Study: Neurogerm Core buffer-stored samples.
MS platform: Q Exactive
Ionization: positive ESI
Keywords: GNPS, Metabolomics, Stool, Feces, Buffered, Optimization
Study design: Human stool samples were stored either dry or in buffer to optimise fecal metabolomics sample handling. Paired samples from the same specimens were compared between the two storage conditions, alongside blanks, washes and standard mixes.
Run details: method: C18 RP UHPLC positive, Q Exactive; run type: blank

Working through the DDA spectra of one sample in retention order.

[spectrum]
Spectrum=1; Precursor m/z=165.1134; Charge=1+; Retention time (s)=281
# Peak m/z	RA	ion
57.977	13
83.060	324	C4H7N2+ (loss of C4H6N2)
84.045	25
96.955	16
120.081	20
123.091	30
124.087	999	C6H10N3+ (loss of C2H3N)
125.071	74
141.986	72
148.087	327	C8H10N3+ (loss of NH3)
165.113	563	precursor
ID: Composition C8H13N4+; not identified further. (p = 1.00)

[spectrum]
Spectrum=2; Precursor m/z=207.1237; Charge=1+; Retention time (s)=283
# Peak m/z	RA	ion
50.061	20
52.019	23
58.065	27
83.060	150	C4H7N2+
117.096	26
124.087	238	C6H10N3+ (loss of C4H5NO)
148.087	273	C8H10N3+ (loss of C2H5NO)
165.113	999	C8H13N4+ (loss of C2H2O)
166.097	200	C8H12N3O+ (loss of C2H3N)
173.862	29
207.124	296	precursor
ID: Likely formula C10H14N4O ([M+H]+, ion C10H15N4O+). (p = 0.81)

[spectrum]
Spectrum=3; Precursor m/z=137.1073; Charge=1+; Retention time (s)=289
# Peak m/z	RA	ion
66.929	24
95.060	38	C5H7N2+ (loss of C3H6)
96.081	33	C6H10N+ (loss of C2H3N)
137.107	999	precursor
ID: Composition C8H13N2+; not identified further. (p = 1.00)
